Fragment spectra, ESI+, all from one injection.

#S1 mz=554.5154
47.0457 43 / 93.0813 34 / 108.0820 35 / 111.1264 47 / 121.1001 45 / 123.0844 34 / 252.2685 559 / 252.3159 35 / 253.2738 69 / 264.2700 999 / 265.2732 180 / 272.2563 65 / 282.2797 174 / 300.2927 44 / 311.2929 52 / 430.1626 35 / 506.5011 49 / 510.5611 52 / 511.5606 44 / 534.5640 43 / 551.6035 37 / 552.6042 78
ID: Likely formula C34H67NO4 ([M+H]+, ion C34H68NO4+). Estimated probability 0.94. Eluted at 10.6 min.
Peaks: 121.1001 = C9H13+; 252.2685 = C17H34N+; 264.2700 = C18H34N+; 272.2563 = C16H34NO2+; 282.2797 = C18H36NO+; 311.2929 = C20H39O2+

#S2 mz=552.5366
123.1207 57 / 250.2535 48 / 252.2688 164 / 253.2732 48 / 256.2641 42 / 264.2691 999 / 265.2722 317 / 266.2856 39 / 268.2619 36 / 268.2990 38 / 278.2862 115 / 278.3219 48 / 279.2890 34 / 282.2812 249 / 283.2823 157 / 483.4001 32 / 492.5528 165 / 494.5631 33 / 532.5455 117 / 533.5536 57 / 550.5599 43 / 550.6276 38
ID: Lipid: Cer 18:1;O2/17:0 (C35H69NO3, [M+H]+). Double-bond positions are not determined. Eluted at 11.6 min.
Peaks: 250.2535 = C17H32N+; 252.2688 = C17H34N+; 256.2641 = C16H34NO+; 264.2691 = C18H34N+

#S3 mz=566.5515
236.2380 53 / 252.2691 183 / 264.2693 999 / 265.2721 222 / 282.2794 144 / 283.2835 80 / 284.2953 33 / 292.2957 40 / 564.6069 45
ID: Cer 18:1;O2/18:0, C36H71NO3, [M+H]+; ceramide by its class-specific fragments. Eluted at 12.1 min.
Peaks: 236.2380 = C16H30N+; 252.2691 = C17H34N+; 264.2693 = C18H34N+; 282.2794 = C18H36NO+

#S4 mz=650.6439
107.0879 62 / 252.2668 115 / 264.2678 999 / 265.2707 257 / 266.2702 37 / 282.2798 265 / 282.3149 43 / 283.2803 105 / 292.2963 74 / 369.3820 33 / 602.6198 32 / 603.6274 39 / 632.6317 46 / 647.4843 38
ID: [M+H]+ of Cer 18:1;O2/24:0, C42H83NO3 (rule-based lipid annotation). Eluted at 11.3 min.
Peaks: 252.2668 = C17H34N+; 264.2678 = C18H34N+; 282.2798 = C18H36NO+; 282.3149 = C19H40N+; 632.6317 = C42H82NO2+ (H2O lost)

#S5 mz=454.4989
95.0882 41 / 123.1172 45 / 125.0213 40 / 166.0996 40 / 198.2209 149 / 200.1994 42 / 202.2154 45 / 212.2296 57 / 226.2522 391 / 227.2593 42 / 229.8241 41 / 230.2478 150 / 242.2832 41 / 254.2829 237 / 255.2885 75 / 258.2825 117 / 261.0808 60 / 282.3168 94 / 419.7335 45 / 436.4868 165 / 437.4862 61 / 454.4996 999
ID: Tentative composition C30H64NO+. Estimated probability 0.84. Eluted at 12.9 min.
Ranked candidates for C30H63NO [M+H]+: N-hexadecyl-N-tetradecylhydroxylamine, CCCCCCCCCCCCCCCCN(O)CCCCCCCCCCCCCC: 4%; N-tetradecylhexadecan-1-amine oxide, CCCCCCCCCCCCCCCC[NH+]([O-])CCCCCCCCCCCCCC: 4%; 1-(hexadecylamino)tetradecan-2-ol, CCCCCCCCCCCCCCCCNCC(O)CCCCCCCCCCCC: 3%; other: 89%
Peaks: 123.1172 = C9H15+; 198.2209 = C13H28N+; 200.1994 = C12H26NO+; 202.2154 = C12H28NO+; 226.2522 = C15H32N+; 230.2478 = C14H32NO+; 242.2832 = C16H36N+; 254.2829 = C17H36N+; 282.3168 = C19H40N+; 436.4868 = C30H62N+ (H2O lost); 454.4996 = C30H64NO+ (precursor)

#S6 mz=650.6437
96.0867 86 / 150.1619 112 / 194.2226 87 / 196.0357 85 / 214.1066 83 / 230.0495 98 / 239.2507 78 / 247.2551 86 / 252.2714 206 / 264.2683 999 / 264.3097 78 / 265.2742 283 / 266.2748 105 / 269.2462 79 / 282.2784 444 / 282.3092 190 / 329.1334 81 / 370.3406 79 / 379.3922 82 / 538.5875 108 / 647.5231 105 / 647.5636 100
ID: [M+H]+ of Cer 18:1;O2/24:0, C42H83NO3 (rule-based lipid annotation). Eluted at 11.2 min.
Peaks: 264.2683 = C18H34N+; 269.2462 = C17H33O2+; 282.2784 = C18H36NO+; 379.3922 = C26H51O+

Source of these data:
Study organism: Pseudomonas aeruginosa group
Acquired on: maXis
Sample: health: cystic fibrosis; material: sputum culture in artificial CF medium; setting: pH 5
Study: WinCF pH Experiments
Tags: cystic fibrosis
